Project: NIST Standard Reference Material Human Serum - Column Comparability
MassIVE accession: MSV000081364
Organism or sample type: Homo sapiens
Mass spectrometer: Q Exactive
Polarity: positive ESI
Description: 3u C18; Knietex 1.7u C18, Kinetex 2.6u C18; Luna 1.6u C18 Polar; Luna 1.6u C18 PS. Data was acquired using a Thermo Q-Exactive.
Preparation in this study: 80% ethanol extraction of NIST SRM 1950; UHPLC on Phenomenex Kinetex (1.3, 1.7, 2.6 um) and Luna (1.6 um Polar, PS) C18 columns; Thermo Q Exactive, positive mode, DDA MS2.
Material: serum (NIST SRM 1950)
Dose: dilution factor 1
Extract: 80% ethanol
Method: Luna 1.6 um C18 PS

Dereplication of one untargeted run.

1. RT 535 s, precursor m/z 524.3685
[184.073, 999] C5H15NO4P+; [104.107, 707] C5H14NO+; [524.371, 140] C26H55NO7P+ precursor; [86.097, 121] C5H12N+; [90.977, 45]; [506.358, 36]; [393.160, 28]; [79.070, 28]; [225.241, 27]; [111.854, 26]; [60.081, 26]; [69.961, 24]; [191.089, 24]
Best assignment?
lysophosphatidylcholine; LPC 18:0; C26H54NO7P; [M+H]+.

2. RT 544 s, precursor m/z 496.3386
[184.073, 999] C5H15NO4P+; [104.107, 774] C5H14NO+; [86.096, 201] C5H12N+; [89.060, 192]; [496.340, 173] C24H51NO7P+ precursor; [133.086, 168]; [283.174, 107]; [478.331, 51] C24H49NO6P+ (loss of H2O); [95.085, 33]; [71.086, 31]; [290.342, 30]; [60.081, 29]; [367.253, 27]; [57.071, 26]
Best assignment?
Level 3: LPC 16:0 | C24H50NO7P | [M+H]+. Branching and the place of the chain on the backbone are not determined.

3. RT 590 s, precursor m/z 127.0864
[127.087, 999] C6H11N2O+ precursor; [85.076, 799] C4H9N2+ (loss of C2H2O); [59.061, 461] C2H7N2+ (loss of C4H4O); [85.040, 236] C3H5N2O+ (loss of C3H6); [99.092, 170] C5H11N2+ (loss of CO); [58.066, 158] C3H8N+ (loss of C3H3NO); [69.034, 148] C4H5O+ (loss of C2H6N2); [68.050, 131] C4H6N+ (loss of C2H5NO); [82.065, 113] C5H8N+ (loss of CH3NO); [60.045, 107] C2H6NO+ (loss of C4H5N); [109.076, 62] C6H9N2+ (loss of H2O); [86.060, 60] C4H8NO+ (loss of C2H3N); [84.044, 47] C4H6NO+ (loss of C2H5N); [70.065, 41] C4H8N+ (loss of C2H3NO); [72.045, 40] C3H6NO+ (loss of C3H5N); [86.079, 40]; [84.056, 37]; [110.060, 36] C6H8NO+ (loss of NH3); [69.070, 35] C5H9+ (loss of CH2N2O); [100.076, 32] C5H10NO+ (loss of HCN); [56.050, 27]
Annotation?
Ion formula C6H11N2O+; adduct and structure open.

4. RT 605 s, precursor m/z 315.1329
[255.112, 999] C15H15N2O2+ (loss of C2H4O2); [297.123, 302] C17H17N2O3+ (loss of H2O); [227.117, 277] C14H15N2O+ (loss of C3H4O3); [240.089, 150] C14H12N2O2+•; [81.070, 130] C6H9+; [269.128, 114] C16H17N2O2+ (loss of CH2O2); [279.230, 110]; [95.085, 81] C7H11+; [109.101, 79] C8H13+; [67.055, 43] C5H7+; [256.116, 41]; [287.140, 40]; [69.070, 37]; [315.134, 30] C17H19N2O4+ precursor; [210.092, 29]; [135.022, 25]; [270.111, 25]; [285.120, 22]; [84.964, 20]; [260.810, 20]
Best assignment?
Ion C17H19N2O4+, likely [M+H]+ of C17H18N2O4; structure open.

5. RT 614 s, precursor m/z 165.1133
[124.087, 999] C6H10N3+ (loss of C2H3N); [165.114, 994] C8H13N4+ precursor; [148.087, 779] C8H10N3+ (loss of NH3); [83.060, 736] C4H7N2+ (loss of C4H6N2); [125.082, 377] C5H9N4+ (loss of C3H4); [107.060, 365] C6H7N2+ (loss of C2H6N2); [125.071, 117]; [123.091, 100] C7H11N2+ (loss of CH2N2); [59.061, 73] C2H7N2+ (loss of C6H6N2); [149.081, 51] C7H9N4+ (loss of CH4); [149.071, 38]; [147.092, 38]; [66.034, 38]; [84.044, 37]; [82.065, 22]
Annotation?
Ion formula C8H13N4+; adduct and structure open.

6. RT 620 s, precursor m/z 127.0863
[127.087, 999] C6H11N2O+ precursor; [85.076, 827] C4H9N2+ (loss of C2H2O); [59.061, 434] C2H7N2+ (loss of C4H4O); [58.066, 150] C3H8N+ (loss of C3H3NO); [69.034, 143] C4H5O+ (loss of C2H6N2); [85.040, 138] C3H5N2O+ (loss of C3H6); [86.060, 121] C4H8NO+ (loss of C2H3N); [60.045, 68] C2H6NO+ (loss of C4H5N); [109.076, 65] C6H9N2+ (loss of H2O); [99.092, 64] C5H11N2+ (loss of CO); [68.050, 56] C4H6N+ (loss of C2H5NO); [104.951, 46]; [86.097, 41]; [84.081, 39] C5H10N+ (loss of HNCO); [56.050, 36] C3H6N+ (loss of C3H5NO); [82.065, 34] C5H8N+ (loss of CH3NO); [71.061, 30]; [117.140, 29]; [55.902, 24]; [56.992, 24]; [78.061, 24]
What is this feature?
Ion formula C6H11N2O+; adduct and structure open.

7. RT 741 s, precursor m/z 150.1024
[150.102, 999] C8H12N3+ precursor; [133.076, 301] C8H9N2+ (loss of NH3); [110.084, 99]; [109.076, 93] C6H9N2+ (loss of C2H3N); [93.880, 63]; [66.893, 60]; [79.034, 59]
What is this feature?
Ion formula C8H12N3+; adduct and structure open.

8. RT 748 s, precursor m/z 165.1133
[124.087, 999] C6H10N3+ (loss of C2H3N); [165.114, 791] C8H13N4+ precursor; [83.060, 645] C4H7N2+ (loss of C4H6N2); [148.087, 410] C8H10N3+ (loss of NH3); [125.082, 155] C5H9N4+ (loss of C3H4); [147.092, 111]; [59.061, 65] C2H7N2+ (loss of C6H6N2); [133.003, 61]; [95.879, 58]
What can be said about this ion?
Ion formula C8H13N4+; adduct and structure open.

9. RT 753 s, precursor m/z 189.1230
[84.044, 999] C4H6NO+ (loss of C4H11NO2); [143.118, 612] C7H15N2O+ (loss of CH2O2); [60.081, 375] C3H10N+ (loss of C5H7NO3); [56.050, 154] C3H6N+ (loss of C5H11NO3); [121.973, 68]; [120.965, 52]; [165.963, 51]; [70.009, 33]; [123.834, 33]; [118.079, 32]; [55.032, 30]
Which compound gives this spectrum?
Ion C8H17N2O3+, likely [M+H]+ of C8H16N2O3; structure open. Class: Carboxylic acids and derivatives.
Structure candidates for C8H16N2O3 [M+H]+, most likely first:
- 0.25 CC(C)NC(=O)CCC(N)C(=O)O
- 0.12 2-amino-5-oxo-5-(propylamino)pentanoic acid, CCCNC(=O)CCC(N)C(=O)O
- 0.06 DIBOA tetrahexose, C[N+](C)(C)C(CCC(N)=O)C(=O)[O-]
- 0.57 other

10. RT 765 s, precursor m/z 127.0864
[85.076, 999] C4H9N2+ (loss of C2H2O); [127.087, 556] C6H11N2O+ precursor; [59.061, 357] C2H7N2+ (loss of C4H4O); [69.034, 134] C4H5O+ (loss of C2H6N2); [68.050, 97] C4H6N+ (loss of C2H5NO); [58.066, 92] C3H8N+ (loss of C3H3NO); [60.045, 82] C2H6NO+ (loss of C4H5N); [85.040, 74] C3H5N2O+ (loss of C3H6); [109.076, 74] C6H9N2+ (loss of H2O); [86.079, 73]; [70.065, 67] C4H8N+ (loss of C2H3NO); [86.060, 56] C4H8NO+ (loss of C2H3N); [69.070, 50] C5H9+ (loss of CH2N2O); [99.092, 45] C5H11N2+ (loss of CO); [110.060, 34]; [84.044, 24]
What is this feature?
Ion formula C6H11N2O+; adduct and structure open.
